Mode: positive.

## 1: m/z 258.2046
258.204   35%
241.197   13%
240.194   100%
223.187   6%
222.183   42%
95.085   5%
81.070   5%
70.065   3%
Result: C14H28NO3+; most likely C14H27NO3 as [M+H]+. No structure assigned. Confidence 0.94. Retention 3.2 min.
Ranked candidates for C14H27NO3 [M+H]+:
  CC1NC(CCCCCCCC(=O)O)CCC1O, p=0.21
  other, p=0.79
Peak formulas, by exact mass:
  81.070 = C6H9+
  95.085 = C7H11+
  222.183 = C14H24NO+
  240.194 = C14H26NO2+
  258.204 = precursor

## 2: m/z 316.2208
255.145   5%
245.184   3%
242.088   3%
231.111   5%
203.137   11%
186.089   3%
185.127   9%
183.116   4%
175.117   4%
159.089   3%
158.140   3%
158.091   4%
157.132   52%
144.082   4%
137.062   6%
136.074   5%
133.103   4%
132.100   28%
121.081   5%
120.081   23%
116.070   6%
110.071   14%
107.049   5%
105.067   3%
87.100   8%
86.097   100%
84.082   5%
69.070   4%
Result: C15H30N3O4+; most likely C15H29N3O4 as [M+H]+. No structure assigned. Confidence 0.90. Retention 3.2 min.
Ranked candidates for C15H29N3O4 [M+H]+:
  Leu-Ala-Leu, CC(C)CC(N)C(=O)NC(C)C(=O)NC(CC(C)C)C(=O)O, p=0.13
  other, p=0.87
Peak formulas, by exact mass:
  86.097 = C5H12N+
  107.049 = C7H7O+
  110.071 = C5H8N3+
  116.070 = C5H10NO2+
  120.081 = C8H10N+
  132.100 = C6H14NO2+
  136.074 = C8H10NO+
  144.082 = C10H10N+
  157.132 = C8H17N2O+
  185.127 = C9H17N2O2+
  203.137 = C9H19N2O3+

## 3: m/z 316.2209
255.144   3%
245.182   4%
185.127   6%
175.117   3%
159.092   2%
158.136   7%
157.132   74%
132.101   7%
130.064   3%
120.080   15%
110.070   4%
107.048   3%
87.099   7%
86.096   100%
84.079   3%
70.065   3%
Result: C15H30N3O4+; most likely C15H29N3O4 as [M+H]+. No structure assigned. Confidence 0.96. Retention 3.3 min.
Ranked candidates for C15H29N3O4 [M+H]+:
  Ala-Ile-Ile, CCC(C)C(NC(=O)C(NC(=O)C(C)N)C(C)CC)C(=O)O, p=0.08
  Ala-Ile-Leu, CCC(C)C(NC(=O)C(C)N)C(=O)NC(CC(C)C)C(=O)O, p=0.06
  Ala-Leu-Ile, CCC(C)C(NC(=O)C(CC(C)C)NC(=O)C(C)N)C(=O)O, p=0.05
  Ala-Leu-Leu, CC(C)CC(NC(=O)C(CC(C)C)NC(=O)C(C)N)C(=O)O, p=0.03
  other, p=0.78
Peak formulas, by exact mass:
  86.096 = C5H12N+
  110.070 = C5H8N3+
  120.080 = C8H10N+
  132.101 = C6H14NO2+
  157.132 = C8H17N2O+
  185.127 = C9H17N2O2+

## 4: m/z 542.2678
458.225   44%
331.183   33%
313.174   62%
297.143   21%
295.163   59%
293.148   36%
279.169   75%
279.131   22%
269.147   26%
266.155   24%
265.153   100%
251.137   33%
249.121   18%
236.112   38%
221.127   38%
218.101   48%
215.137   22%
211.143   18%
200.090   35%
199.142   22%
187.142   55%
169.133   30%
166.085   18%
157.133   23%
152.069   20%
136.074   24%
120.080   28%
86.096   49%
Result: C25H40N3O10+; most likely C25H39N3O10 as [M+H]+. No structure assigned. Class: Carboxylic acids and derivatives. Confidence 0.93. Retention 3.3 min.
Ranked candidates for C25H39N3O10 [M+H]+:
  CC(C)CC(NC(=O)C(NCC(=O)C(O)C(O)C(O)CO)C(C)O)C(=O)NC(Cc1ccccc1)C(=O)O (in silico), p=0.18
  CCC(C)C(NC(=O)C(NCC(=O)C(O)C(O)C(O)CO)C(C)O)C(=O)NC(Cc1ccccc1)C(=O)O (in silico), p=0.03
  other, p=0.79
Peak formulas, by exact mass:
  86.096 = C5H12N+
  120.080 = C8H10N+
  136.074 = C8H10NO+
  152.069 = C8H10NO2+
  157.133 = C8H17N2O+
  166.085 = C9H12NO2+
  169.133 = C9H17N2O+
  187.142 = C9H19N2O2+
  199.142 = C10H19N2O2+
  200.090 = C9H14NO4+
  211.143 = C11H19N2O2+
  215.137 = C10H19N2O3+
  218.101 = C9H16NO5+
  221.127 = C12H17N2O2+
  236.112 = C9H18NO6+
  249.121 = C13H17N2O3+
  251.137 = C13H19N2O3+
  265.153 = C14H21N2O3+
  269.147 = C13H21N2O4+
  279.131 = C14H19N2O4+
  279.169 = C15H23N2O3+
  293.148 = C15H21N2O4+
  295.163 = C15H23N2O4+
  297.143 = C14H21N2O5+
  331.183 = C15H27N2O6+
  458.225 = C24H32N3O6+

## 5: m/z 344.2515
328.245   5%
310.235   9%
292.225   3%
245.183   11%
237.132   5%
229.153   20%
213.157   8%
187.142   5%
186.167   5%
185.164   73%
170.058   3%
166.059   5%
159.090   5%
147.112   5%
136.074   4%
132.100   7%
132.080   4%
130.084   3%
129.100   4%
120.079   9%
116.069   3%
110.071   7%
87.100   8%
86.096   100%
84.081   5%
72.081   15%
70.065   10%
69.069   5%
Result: C17H34N3O4+; most likely C17H33N3O4 as [M+H]+. No structure assigned. Confidence 0.95. Retention 3.3 min.
Peak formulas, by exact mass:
  69.069 = C5H9+
  70.065 = C4H8N+
  72.081 = C4H10N+
  84.081 = C5H10N+
  86.096 = C5H12N+
  110.071 = C5H8N3+
  120.079 = C8H10N+
  132.100 = C6H14NO2+
  136.074 = C8H10NO+
  147.112 = C6H15N2O2+
  159.090 = C10H11N2+
  166.059 = C7H8N3O2+
  185.164 = C10H21N2O+
  187.142 = C9H19N2O2+
  213.157 = C11H21N2O2+
  229.153 = C11H21N2O3+
  245.183 = C12H25N2O3+

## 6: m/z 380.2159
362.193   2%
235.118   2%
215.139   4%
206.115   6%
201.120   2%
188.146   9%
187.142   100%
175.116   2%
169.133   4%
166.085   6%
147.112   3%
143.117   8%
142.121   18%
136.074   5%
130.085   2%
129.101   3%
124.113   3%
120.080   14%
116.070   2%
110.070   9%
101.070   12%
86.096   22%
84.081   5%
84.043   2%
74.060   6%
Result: C19H30N3O5+; most likely C19H29N3O5 as [M+H]+. No structure assigned. Class: Polypeptides. Confidence 0.96. Retention 3.3 min.
Ranked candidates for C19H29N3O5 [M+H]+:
  Thr-Ile-Phe, CCC(C)C(NC(=O)C(N)C(C)O)C(=O)NC(Cc1ccccc1)C(=O)O, p=0.44
  Thr-Leu-Phe, CC(C)CC(NC(=O)C(N)C(C)O)C(=O)NC(Cc1ccccc1)C(=O)O, p=0.07
  other, p=0.49
Peak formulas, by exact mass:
  74.060 = C3H8NO+
  84.081 = C5H10N+
  86.096 = C5H12N+
  101.070 = C4H9N2O+
  110.070 = C5H8N3+
  120.080 = C8H10N+
  136.074 = C8H10NO+
  142.121 = C8H16NO+
  143.117 = C7H15N2O+
  166.085 = C9H12NO2+
  169.133 = C9H17N2O+
  187.142 = C9H19N2O2+
  206.115 = C12H16NO2+

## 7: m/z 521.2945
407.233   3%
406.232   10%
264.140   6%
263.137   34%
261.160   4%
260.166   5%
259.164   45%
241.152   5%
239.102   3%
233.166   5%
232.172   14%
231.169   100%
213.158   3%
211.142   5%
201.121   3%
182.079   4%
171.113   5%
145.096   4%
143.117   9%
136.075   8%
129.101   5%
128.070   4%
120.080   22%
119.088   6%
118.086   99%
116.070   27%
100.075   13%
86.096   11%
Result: C26H41N4O7+; most likely C26H40N4O7 as [M+H]+. No structure assigned. Class: Carboxylic acids and derivatives. Confidence 0.96. Retention 3.6 min.
Peak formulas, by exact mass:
  86.096 = C5H12N+
  100.075 = C5H10NO+
  116.070 = C5H10NO2+
  118.086 = C5H12NO2+
  120.080 = C8H10N+
  128.070 = C6H10NO2+
  129.101 = C6H13N2O+
  136.075 = C8H10NO+
  143.117 = C7H15N2O+
  171.113 = C8H15N2O2+
  182.079 = C9H12NO3+
  211.142 = C11H19N2O2+
  231.169 = C11H23N2O3+
  233.166 = C14H21N2O+
  241.152 = C12H21N2O3+
  259.164 = C12H23N2O4+
  263.137 = C14H19N2O3+
  406.232 = C21H32N3O5+

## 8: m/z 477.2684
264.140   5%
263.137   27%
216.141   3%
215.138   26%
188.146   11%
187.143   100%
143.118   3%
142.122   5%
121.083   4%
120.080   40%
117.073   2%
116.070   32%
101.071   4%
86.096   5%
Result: C24H37N4O6+; most likely C24H36N4O6 as [M+H]+. No structure assigned. Class: Polypeptides. Confidence 0.99. Retention 3.6 min.
Ranked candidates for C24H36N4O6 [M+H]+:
  CCC(C)C(NC(=O)C(N)C(C)O)C(=O)NC(Cc1ccccc1)C(=O)N1CCCC1C(=O)O (in silico), p=0.13
  CC(C)CC(NC(=O)C(N)C(C)O)C(=O)NC(Cc1ccccc1)C(=O)N1CCCC1C(=O)O (in silico), p=0.08
  other, p=0.79
Peak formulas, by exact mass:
  86.096 = C5H12N+
  101.071 = C4H9N2O+
  116.070 = C5H10NO2+
  120.080 = C8H10N+
  142.122 = C8H16NO+
  187.143 = C9H19N2O2+
  215.138 = C10H19N2O3+
  263.137 = C14H19N2O3+

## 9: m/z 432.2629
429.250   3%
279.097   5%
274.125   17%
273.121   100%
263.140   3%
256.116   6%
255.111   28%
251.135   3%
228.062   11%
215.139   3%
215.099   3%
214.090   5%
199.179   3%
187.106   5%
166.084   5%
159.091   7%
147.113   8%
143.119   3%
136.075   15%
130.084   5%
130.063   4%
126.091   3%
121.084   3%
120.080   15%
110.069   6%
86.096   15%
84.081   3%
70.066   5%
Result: Unassigned. Retention 3.6 min.

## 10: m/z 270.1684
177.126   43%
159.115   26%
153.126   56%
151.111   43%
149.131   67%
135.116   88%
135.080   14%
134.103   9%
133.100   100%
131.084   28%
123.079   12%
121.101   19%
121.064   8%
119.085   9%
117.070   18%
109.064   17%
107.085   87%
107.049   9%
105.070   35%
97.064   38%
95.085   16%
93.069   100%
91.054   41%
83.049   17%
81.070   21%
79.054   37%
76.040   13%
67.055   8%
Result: C14H24NO4+; most likely C14H23NO4 as [M+H]+. No structure assigned. Class: Carboxylic acids and derivatives. Confidence 0.96. Retention 3.7 min.
Ranked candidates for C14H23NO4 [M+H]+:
  CCCCCC1C(=O)CCC1CC(=O)NCC(=O)O (in silico), p=0.12
  other, p=0.88
Peak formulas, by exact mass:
  67.055 = C5H7+
  76.040 = C2H6NO2+
  79.054 = C6H7+
  81.070 = C6H9+
  83.049 = C5H7O+
  91.054 = C7H7+
  93.069 = C7H9+
  95.085 = C7H11+
  97.064 = C6H9O+
  105.070 = C8H9+
  107.049 = C7H7O+
  107.085 = C8H11+
  109.064 = C7H9O+
  117.070 = C9H9+
  119.085 = C9H11+
  121.064 = C8H9O+
  121.101 = C9H13+
  123.079 = C8H11O+
  131.084 = C10H11+
  133.100 = C10H13+
  135.080 = C9H11O+
  135.116 = C10H15+
  149.131 = C11H17+
  151.111 = C10H15O+
  153.126 = C10H17O+
  159.115 = C12H15+
  177.126 = C12H17O+

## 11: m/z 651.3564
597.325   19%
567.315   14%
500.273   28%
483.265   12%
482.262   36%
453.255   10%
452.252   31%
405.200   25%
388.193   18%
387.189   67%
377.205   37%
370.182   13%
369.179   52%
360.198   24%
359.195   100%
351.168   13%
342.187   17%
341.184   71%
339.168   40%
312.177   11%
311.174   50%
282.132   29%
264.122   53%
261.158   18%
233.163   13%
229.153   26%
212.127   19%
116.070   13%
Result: C32H51N4O10+; most likely C32H50N4O10 as [M+H]+. No structure assigned. Class: Carboxylic acids and derivatives. Confidence 0.94. Retention 3.9 min.
Ranked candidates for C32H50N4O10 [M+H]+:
  CC(C)CC(NC(=O)C(Cc1ccccc1)NCC(=O)C(O)C(O)C(O)CO)C(=O)NC(CC(C)C)C(=O)N1CCCC1C(=O)O (in silico), p=0.18
  other, p=0.82
Peak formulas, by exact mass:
  116.070 = C5H10NO2+
  212.127 = C11H18NO3+
  229.153 = C11H21N2O3+
  233.163 = C14H21N2O+
  261.158 = C15H21N2O2+
  264.122 = C14H18NO4+
  282.132 = C14H20NO5+
  311.174 = C19H23N2O2+
  359.195 = C20H27N2O4+
  500.273 = C27H38N3O6+
  597.325 = C32H45N4O7+

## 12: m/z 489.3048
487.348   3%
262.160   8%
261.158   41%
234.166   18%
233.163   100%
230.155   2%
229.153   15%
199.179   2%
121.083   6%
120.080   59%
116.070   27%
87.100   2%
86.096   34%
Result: The ion is C26H41N4O5+. Class: Polypeptides. Confidence 1.00. Retention 4.0 min.
Peak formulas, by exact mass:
  86.096 = C5H12N+
  116.070 = C5H10NO2+
  120.080 = C8H10N+
  229.153 = C11H21N2O3+
  233.163 = C14H21N2O+
  261.158 = C15H21N2O2+

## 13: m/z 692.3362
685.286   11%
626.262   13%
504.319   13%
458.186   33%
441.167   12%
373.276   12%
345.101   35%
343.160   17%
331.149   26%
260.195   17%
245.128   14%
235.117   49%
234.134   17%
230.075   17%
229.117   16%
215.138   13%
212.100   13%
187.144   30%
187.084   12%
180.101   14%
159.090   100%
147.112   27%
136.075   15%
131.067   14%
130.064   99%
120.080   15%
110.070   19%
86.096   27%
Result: Unknown. Retention 4.1 min.

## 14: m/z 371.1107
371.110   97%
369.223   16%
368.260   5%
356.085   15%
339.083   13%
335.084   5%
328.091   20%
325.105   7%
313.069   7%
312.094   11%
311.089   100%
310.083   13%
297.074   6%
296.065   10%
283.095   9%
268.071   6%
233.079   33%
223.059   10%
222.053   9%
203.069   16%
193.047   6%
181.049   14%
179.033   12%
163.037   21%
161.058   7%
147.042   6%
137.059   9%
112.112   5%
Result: The ion is C20H19O7+. Confidence 0.99. Retention 4.2 min.
Peak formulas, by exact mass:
  137.059 = C8H9O2+
  147.042 = C9H7O2+
  161.058 = C10H9O2+
  163.037 = C9H7O3+
  179.033 = C9H7O4+
  181.049 = C9H9O4+
  193.047 = C10H9O4+
  203.069 = C12H11O3+
  223.059 = C11H11O5+
  233.079 = C13H13O4+
  283.095 = C17H15O4+
  297.074 = C17H13O5+
  311.089 = C18H15O5+
  313.069 = C17H13O6+
  325.105 = C19H17O5+
  339.083 = C19H15O6+
  371.110 = precursor

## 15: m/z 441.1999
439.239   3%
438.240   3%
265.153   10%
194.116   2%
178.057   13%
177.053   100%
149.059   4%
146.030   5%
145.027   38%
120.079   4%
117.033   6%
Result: Formula C24H28N2O6, ion [M+H]+. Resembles Diferuloyl putrescine (COc1cc(C=CC(=O)NCCCCNC(=O)C=Cc2ccc(O)c(OC)c2)ccc1O) but not peak for peak; possibly an isomer. Class: Phenols. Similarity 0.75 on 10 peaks. Retention 4.3 min.
Peak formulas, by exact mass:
  117.033 = C8H5O+
  145.027 = C9H5O2+
  149.059 = C9H9O2+
  177.053 = C10H9O3+
  265.153 = C14H21N2O3+

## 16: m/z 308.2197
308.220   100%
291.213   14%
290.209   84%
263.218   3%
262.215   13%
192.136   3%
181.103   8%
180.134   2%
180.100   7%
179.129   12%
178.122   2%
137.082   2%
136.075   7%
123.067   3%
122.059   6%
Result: C18H30NO3+; most likely C18H29NO3 as [M+H]+. No structure assigned. Class: Pyridines and derivatives. Confidence 1.00. Retention 4.3 min.
Peak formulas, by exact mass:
  122.059 = C7H8NO+
  136.075 = C8H10NO+
  180.100 = C10H14NO2+
  262.215 = C17H28NO+
  290.209 = C18H28NO2+
  308.220 = precursor

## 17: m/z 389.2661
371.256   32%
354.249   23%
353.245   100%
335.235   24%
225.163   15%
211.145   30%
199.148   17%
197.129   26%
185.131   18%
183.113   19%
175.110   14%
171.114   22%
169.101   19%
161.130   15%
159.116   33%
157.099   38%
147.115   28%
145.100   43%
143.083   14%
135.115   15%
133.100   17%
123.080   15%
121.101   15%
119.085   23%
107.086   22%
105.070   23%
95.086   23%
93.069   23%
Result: The ion is C24H37O4+. Class: Steroids and steroid derivatives. Confidence 1.00. Retention 4.4 min.
Peak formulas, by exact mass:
  93.069 = C7H9+
  95.086 = C7H11+
  105.070 = C8H9+
  107.086 = C8H11+
  119.085 = C9H11+
  121.101 = C9H13+
  123.080 = C8H11O+
  133.100 = C10H13+
  135.115 = C10H15+
  145.100 = C11H13+
  147.115 = C11H15+
  157.099 = C12H13+
  159.116 = C12H15+
  161.130 = C12H17+
  169.101 = C13H13+
  171.114 = C13H15+
  175.110 = C12H15O+
  185.131 = C14H17+
  199.148 = C15H19+
  211.145 = C16H19+
  225.163 = C17H21+
  335.235 = C24H31O+
  353.245 = C24H33O2+
  371.256 = C24H35O3+

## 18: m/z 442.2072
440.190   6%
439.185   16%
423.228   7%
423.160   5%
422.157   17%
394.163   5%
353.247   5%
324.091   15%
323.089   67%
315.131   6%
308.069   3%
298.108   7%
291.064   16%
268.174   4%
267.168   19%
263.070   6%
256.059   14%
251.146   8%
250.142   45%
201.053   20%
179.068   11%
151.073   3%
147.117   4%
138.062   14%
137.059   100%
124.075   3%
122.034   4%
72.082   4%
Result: Unknown. Retention 4.4 min.

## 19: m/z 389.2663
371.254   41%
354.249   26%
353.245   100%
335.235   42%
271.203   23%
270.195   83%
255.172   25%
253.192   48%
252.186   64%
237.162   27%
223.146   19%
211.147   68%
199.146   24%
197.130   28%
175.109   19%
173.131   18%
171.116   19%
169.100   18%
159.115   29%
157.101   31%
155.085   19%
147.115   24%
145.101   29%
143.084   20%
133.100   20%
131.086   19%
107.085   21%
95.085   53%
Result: The ion is C24H37O4+. Class: Steroids and steroid derivatives. Confidence 1.00. Retention 4.6 min.
Peak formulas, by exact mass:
  95.085 = C7H11+
  107.085 = C8H11+
  131.086 = C10H11+
  133.100 = C10H13+
  143.084 = C11H11+
  145.101 = C11H13+
  147.115 = C11H15+
  155.085 = C12H11+
  157.101 = C12H13+
  159.115 = C12H15+
  169.100 = C13H13+
  171.116 = C13H15+
  173.131 = C13H17+
  175.109 = C12H15O+
  197.130 = C15H17+
  199.146 = C15H19+
  211.147 = C16H19+
  253.192 = C19H25+
  255.172 = C18H23O+
  271.203 = C19H27O+
  335.235 = C24H31O+
  353.245 = C24H33O2+
  371.254 = C24H35O3+

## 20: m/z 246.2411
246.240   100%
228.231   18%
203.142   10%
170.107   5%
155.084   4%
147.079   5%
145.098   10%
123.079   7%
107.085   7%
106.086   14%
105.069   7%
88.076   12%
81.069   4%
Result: The ion is C14H32NO2+. Confidence 0.91. Retention 4.7 min.
Ranked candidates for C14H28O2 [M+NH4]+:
  Myristic acid, CCCCCCCCCCCCCC(=O)O, p=0.30
  Methyl tridecanoate, CCCCCCCCCCCCC(=O)OC, p=0.03
  other, p=0.67
Peak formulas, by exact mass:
  81.069 = C6H9+
  88.076 = C4H10NO+
  106.086 = C4H12NO2+
  107.085 = C8H11+
  228.231 = C14H30NO+
  246.240 = precursor

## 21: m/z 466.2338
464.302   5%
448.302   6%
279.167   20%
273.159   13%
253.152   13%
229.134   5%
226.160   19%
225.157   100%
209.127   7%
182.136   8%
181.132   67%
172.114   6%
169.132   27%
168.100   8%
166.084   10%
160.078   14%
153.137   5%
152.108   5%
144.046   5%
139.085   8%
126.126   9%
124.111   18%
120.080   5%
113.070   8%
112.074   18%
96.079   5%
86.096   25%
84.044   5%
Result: C23H36N3O5S+; most likely C23H35N3O5S as [M+H]+. No structure assigned. Confidence 0.90. Retention 4.8 min.
Peak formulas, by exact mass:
  84.044 = C4H6NO+
  86.096 = C5H12N+
  96.079 = C6H10N+
  112.074 = C6H10NO+
  113.070 = C5H9N2O+
  120.080 = C8H10N+
  124.111 = C8H14N+
  126.126 = C8H16N+
  139.085 = C7H11N2O+
  144.046 = C6H10NOS+
  152.108 = C9H14NO+
  153.137 = C9H17N2+
  160.078 = C7H14NOS+
  166.084 = C9H12NO2+
  168.100 = C9H14NO2+
  169.132 = C9H17N2O+
  172.114 = C9H18NS+
  181.132 = C10H17N2O+
  209.127 = C11H17N2O2+
  225.157 = C12H21N2O2+
  253.152 = C13H21N2O3+
  279.167 = C15H23N2O3+

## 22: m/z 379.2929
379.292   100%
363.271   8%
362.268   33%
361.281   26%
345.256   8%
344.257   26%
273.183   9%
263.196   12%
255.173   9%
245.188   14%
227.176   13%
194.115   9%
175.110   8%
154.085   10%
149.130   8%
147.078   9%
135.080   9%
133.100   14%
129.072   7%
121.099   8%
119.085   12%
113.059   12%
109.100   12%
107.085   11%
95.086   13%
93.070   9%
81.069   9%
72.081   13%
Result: The ion is C22H39N2O3+. Confidence 0.94. Retention 4.9 min.
Peak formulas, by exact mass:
  72.081 = C4H10N+
  81.069 = C6H9+
  93.070 = C7H9+
  95.086 = C7H11+
  107.085 = C8H11+
  109.100 = C8H13+
  113.059 = C6H9O2+
  119.085 = C9H11+
  121.099 = C9H13+
  133.100 = C10H13+
  135.080 = C9H11O+
  147.078 = C10H11O+
  149.130 = C11H17+
  154.085 = C8H12NO2+
  175.110 = C12H15O+
  194.115 = C11H16NO2+
  227.176 = C12H23N2O2+
  245.188 = C17H25O+
  344.257 = C22H34NO2+
  361.281 = C22H37N2O2+
  362.268 = C22H36NO3+
  379.292 = precursor

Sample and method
Sample origin: Mus musculus
Instrument: maXis
Study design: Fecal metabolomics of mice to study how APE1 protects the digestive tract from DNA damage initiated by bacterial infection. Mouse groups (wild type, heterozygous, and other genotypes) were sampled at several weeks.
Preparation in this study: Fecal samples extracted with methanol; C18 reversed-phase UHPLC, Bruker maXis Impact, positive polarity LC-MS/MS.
Extract: methanol
Material: feces
Method: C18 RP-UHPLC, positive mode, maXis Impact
Title: SEED Mouse Fecal
